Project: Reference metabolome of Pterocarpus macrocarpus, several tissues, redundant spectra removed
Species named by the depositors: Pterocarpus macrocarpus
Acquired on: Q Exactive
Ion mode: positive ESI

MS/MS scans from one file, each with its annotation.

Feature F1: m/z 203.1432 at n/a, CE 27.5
strong (>30%): 203.1432 [C14H19O+ (precursor)]
medium (5-30%): 185.1326 [C14H17+ (H2O lost)] 147.1169 [C11H15+ (C3H4O lost)] 129.0701 [C10H9+ (C4H10O lost)] 119.0859 [C9H11+ (C5H8O lost)] 117.0702 [C9H9+ (C5H10O lost)] 105.0703 [C8H9+ (C6H10O lost)] 91.0548 [C7H7+] 81.0706 [C6H9+] 79.0549 [C6H7+]
Interpretation: Composition C14H19O+; not identified further.

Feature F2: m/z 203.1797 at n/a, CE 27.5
strong (>30%): 203.1797 [C15H23+ (precursor)] 147.1170 [C11H15+ (C4H8 lost)] 133.1014 [C10H13+ (C5H10 lost)] 119.0859 [C9H11+ (C6H12 lost)] 109.1016 [C8H13+ (C7H10 lost)] 105.0704 [C8H9+ (C7H14 lost)] 95.0862 [C7H11+] 81.0706 [C6H9+]
medium (5-30%): 161.1328 [C12H17+ (C3H6 lost)] 91.0548 [C7H7+]
Interpretation: Composition C15H23+; not identified further.

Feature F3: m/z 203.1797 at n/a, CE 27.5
strong (>30%): 203.1798 [C15H23+ (precursor)] 147.1170 [C11H15+ (C4H8 lost)] 133.1014 [C10H13+ (C5H10 lost)] 119.0859 [C9H11+ (C6H12 lost)] 109.1016 [C8H13+ (C7H10 lost)] 105.0704 [C8H9+ (C7H14 lost)] 95.0862 [C7H11+] 81.0707 [C6H9+]
medium (5-30%): 161.1328 [C12H17+ (C3H6 lost)] 107.0861 [C8H11+ (C7H12 lost)]
Interpretation: Composition C15H23+; not identified further.

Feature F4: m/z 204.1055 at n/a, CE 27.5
strong (>30%): 204.1052 [C9H18NO2S+ (precursor)] 187.0789 [C9H15O2S+ (NH3 lost)] 158.0998 [C8H16NS+ (CH2O2 lost)] 100.1126 [C6H14N+] 86.9906 [C3H3OS+] 81.0706 [C6H9+] 60.0453 [C2H6NO+] 58.9959 [C2H3S+] 55.0552 [C4H7+]
medium (5-30%): 76.0223 [C2H6NS+]
Interpretation: C9H18NO2S+; most likely C9H17NO2S as [M+H]+. No structure assigned.
Structure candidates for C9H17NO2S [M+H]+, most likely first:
2-pentyl-1,3-thiazolidine-4-carboxylic acid, CCCCCC1NC(C(=O)O)CS1 0.27
2-pentan-2-yl-1,3-thiazolidine-4-carboxylic acid, CCCC(C)C1NC(C(=O)O)CS1 0.12
CC(C)CCC1NC(C(=O)O)CS1 (in silico) 0.04
CCC(C)CC1NC(C(=O)O)CS1 (in silico) 0.03
something else 0.54

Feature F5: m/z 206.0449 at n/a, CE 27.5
strong (>30%): 206.0449 [C10H8NO4+ (precursor)] 178.0500 [C9H8NO3+ (CO lost)]
medium (5-30%): 132.0446 [C8H6NO+ (C2H2O3 lost)]
weak (<5%): 72.0816
Interpretation: C10H8NO4+; most likely C10H7NO4 as [M+H]+. No structure assigned. Class: Quinolines and derivatives.
Structure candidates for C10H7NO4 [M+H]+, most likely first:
xanthurenic acid, O=C(O)c1cc(O)c2cccc(O)c2n1 0.36
6-hydroxykynurenic acid, O=C(O)c1cc(=O)c2cc(O)ccc2[nH]1 0.04
something else 0.60

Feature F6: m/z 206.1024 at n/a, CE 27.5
strong (>30%): 206.1023 [C8H16NO5+ (precursor)] 188.0920 [C8H14NO4+ (H2O lost)] 170.0815 [C8H12NO3+ (2 H2O lost)] 160.0971 [C7H14NO3+ (CH2O2 lost)] 142.0865 [C7H12NO2+ (CH2O2 + H2O lost)] 124.0761 [C7H10NO+ (CH6O4 lost)] 96.0814 [C6H10N+] 85.0292 [C4H5O2+] 84.0451 [C4H6NO+]
medium (5-30%): 58.0661 [C3H8N+]
Interpretation: C8H16NO5+; most likely C8H15NO5 as [M+H]+. No structure assigned.

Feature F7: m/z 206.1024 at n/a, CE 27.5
strong (>30%): 206.1023 [C8H16NO5+ (precursor)] 188.0920 [C8H14NO4+ (H2O lost)] 170.0815 [C8H12NO3+ (2 H2O lost)] 160.0971 [C7H14NO3+ (CH2O2 lost)] 142.0865 [C7H12NO2+ (CH2O2 + H2O lost)] 124.0761 [C7H10NO+ (CH6O4 lost)] 96.0814 [C6H10N+] 85.0292 [C4H5O2+] 84.0451 [C4H6NO+]
medium (5-30%): 58.0661 [C3H8N+]
Interpretation: C8H16NO5+; most likely C8H15NO5 as [M+H]+. No structure assigned.

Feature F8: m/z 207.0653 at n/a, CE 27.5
strong (>30%): 207.0654 [C11H11O4+ (precursor)] 176.0833 175.0391 [C10H7O3+ (CH4O lost)] 147.0442 [C9H7O2+ (C2H4O2 lost)] 119.0495 [C8H7O+ (C3H4O3 lost)] 91.0548 [C7H7+]
medium (5-30%): 179.0703 [C10H11O3+ (CO lost)] 164.0470 [C9H8O3+•] 161.0599 [C10H9O2+ (CH2O2 lost)] 149.0235 [C8H5O3+ (C3H6O lost)]
Interpretation: Composition C11H11O4+; not identified further.

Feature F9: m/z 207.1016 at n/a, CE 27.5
strong (>30%): 207.1017 [C12H15O3+ (precursor)] 165.0549 [C9H9O3+ (C3H6 lost)] 151.0391 [C8H7O3+ (C4H8 lost)]
medium (5-30%): 189.0913 [C12H13O2+ (H2O lost)] 169.0498 164.0470 [C9H8O3+•] 147.0443 [C9H7O2+ (C3H8O lost)] 119.0495 [C8H7O+ (C4H8O2 lost)] 91.0549 [C7H7+] 67.0551 [C5H7+]
Interpretation: Composition C12H15O3+; not identified further.

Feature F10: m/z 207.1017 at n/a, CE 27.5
strong (>30%): 207.1017 [C12H15O3+ (precursor)] 165.0549 [C9H9O3+ (C3H6 lost)] 151.0392 [C8H7O3+ (C4H8 lost)]
medium (5-30%): 189.0913 [C12H13O2+ (H2O lost)] 169.0497 147.0442 [C9H7O2+ (C3H8O lost)] 119.0496 [C8H7O+ (C4H8O2 lost)] 95.0498 [C6H7O+] 91.0549 [C7H7+] 67.0551 [C5H7+]
Interpretation: Composition C12H15O3+; not identified further.

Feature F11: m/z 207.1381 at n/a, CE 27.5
strong (>30%): 207.1381 [C13H19O2+ (precursor)] 123.1171 [C9H15+ (C4H4O2 lost)] 85.0291 [C4H5O2+]
medium (5-30%): 175.0391 149.0961 [C10H13O+ (C3H6O lost)] 147.1169 [C11H15+ (C2H4O2 lost)] 109.1016 [C8H13+ (C5H6O2 lost)] 105.0704 [C8H9+] 91.0549 [C7H7+] 81.0706 [C6H9+]
Interpretation: Composition C13H19O2+; not identified further.

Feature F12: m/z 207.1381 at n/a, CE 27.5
strong (>30%): 207.1381 [C13H19O2+ (precursor)] 189.1276 [C13H17O+ (H2O lost)] 161.1326 [C12H17+ (CH2O2 lost)] 149.0963 [C10H13O+ (C3H6O lost)] 123.0808 [C8H11O+ (C5H8O lost)] 119.0859 [C9H11+ (C4H8O2 lost)] 95.0861 [C7H11+]
medium (5-30%): 147.1169 [C11H15+ (C2H4O2 lost)] 121.1016 [C9H13+ (C4H6O2 lost)] 105.0704 [C8H9+]
Interpretation: Composition C13H19O2+; not identified further.
Structure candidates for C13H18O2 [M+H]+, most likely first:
4-Oxo-b-ionone, CC(=O)C=CC1=C(C)C(=O)CCC1(C)C 0.08
3,5,5-trimethyl-4-[(E)-3-oxobut-1-enyl]cyclohex-2-en-1-one, CC(=O)C=CC1C(C)=CC(=O)CC1(C)C 0.05
something else 0.87

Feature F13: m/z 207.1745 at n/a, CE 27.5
strong (>30%): 207.1745 [C14H23O+ (precursor)] 189.1640 [C14H21+ (H2O lost)] 147.1170 [C11H15+ (C3H8O lost)] 135.1171 [C10H15+ (C4H8O lost)] 133.1015 [C10H13+ (C4H10O lost)] 119.0859 [C9H11+ (C5H12O lost)] 107.0861 [C8H11+] 105.0704 [C8H9+] 95.0862 [C7H11+] 93.0705 [C7H9+]
Interpretation: Composition C14H23O+; not identified further.

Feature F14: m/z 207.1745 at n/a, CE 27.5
strong (>30%): 207.1745 [C14H23O+ (precursor)] 189.1638 [C14H21+ (H2O lost)] 133.1013 [C10H13+ (C4H10O lost)] 109.1016 [C8H13+ (C6H10O lost)] 95.0861 [C7H11+]
medium (5-30%): 147.1170 [C11H15+ (C3H8O lost)] 121.1014 [C9H13+ (C5H10O lost)] 119.0858 [C9H11+ (C5H12O lost)] 93.0705 [C7H9+] 81.0706 [C6H9+]
Interpretation: Composition C14H23O+; not identified further.

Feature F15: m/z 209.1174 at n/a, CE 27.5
strong (>30%): 163.1120 [C11H15O+ (CH2O2 lost)] 145.1014 [C11H13+ (CH2O2 + H2O lost)] 135.1171 [C10H15+ (C2H2O3 lost)] 107.0860 [C8H11+] 95.0862 [C7H11+] 93.0705 [C7H9+] 81.0707 [C6H9+] 79.0550 [C6H7+] 67.0551 [C5H7+] 55.0552 [C4H7+]
Interpretation: Composition C12H17O3+; not identified further.

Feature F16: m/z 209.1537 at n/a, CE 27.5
strong (>30%): 209.1536 [C13H21O2+ (precursor)] 153.0912 [C9H13O2+ (C4H8 lost)] 109.0652 [C7H9O+] 95.0497 [C6H7O+] 83.0498 [C5H7O+]
medium (5-30%): 133.1015 [C10H13+ (C3H8O2 lost)] 107.0860 [C8H11+] 97.0654 [C6H9O+] 81.0706 [C6H9+] 55.0551 [C4H7+]
Interpretation: Composition C13H21O2+; not identified further.

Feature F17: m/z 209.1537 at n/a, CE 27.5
strong (>30%): 209.1537 [C13H21O2+ (precursor)] 191.1429 [C13H19O+ (H2O lost)] 151.1120 [C10H15O+ (C3H6O lost)] 149.0963 [C10H13O+ (C3H8O lost)] 121.1014 [C9H13+ (C4H8O2 lost)] 109.1016 [C8H13+] 107.0859 [C8H11+] 93.0704 [C7H9+] 81.0706 [C6H9+]
medium (5-30%): 149.1326 [C11H17+ (C2H4O2 lost)]
Interpretation: Composition C13H21O2+; not identified further.

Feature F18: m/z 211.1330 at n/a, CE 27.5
strong (>30%): 193.1224 [C12H17O2+ (H2O lost)] 95.0498 [C6H7O+] 91.0549 [C7H7+] 83.0862 [C6H11+] 83.0499 [C5H7O+] 81.0706 [C6H9+] 81.0342 [C5H5O+] 79.0550 [C6H7+] 67.0551 [C5H7+] 55.0551 [C4H7+]
Interpretation: Composition C12H19O3+; not identified further.
Structure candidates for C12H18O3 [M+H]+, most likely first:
2-furan-octanoic acid, O=C(O)CCCCCCCc1ccco1 0.47
something else 0.53

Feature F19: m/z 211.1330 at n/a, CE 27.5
strong (>30%): 193.1225 [C12H17O2+ (H2O lost)] 95.0497 [C6H7O+] 91.0548 [C7H7+] 83.0499 [C5H7O+] 81.0706 [C6H9+] 81.0342 [C5H5O+] 79.0550 [C6H7+] 67.0551 [C5H7+] 55.0551 [C4H7+]
medium (5-30%): 83.0862 [C6H11+]
Interpretation: Composition C12H19O3+; not identified further.
Structure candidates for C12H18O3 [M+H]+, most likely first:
2-furan-octanoic acid, O=C(O)CCCCCCCc1ccco1 0.47
something else 0.53

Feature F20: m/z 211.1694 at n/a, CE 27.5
strong (>30%): 175.1483 [C13H19+ (2 H2O lost)] 135.1170 [C10H15+ (C3H8O2 lost)] 133.1014 [C10H13+ (C3H10O2 lost)] 119.0858 115.0758 [C6H11O2+ (C7H12 lost)] 99.0446 [C5H7O2+] 97.0654 [C6H9O+] 81.0706 [C6H9+] 81.0343 [C5H5O+] 71.0500 [C4H7O+]
Interpretation: C13H23O2+; most likely C13H22O2 as [M+H]+. No structure assigned.
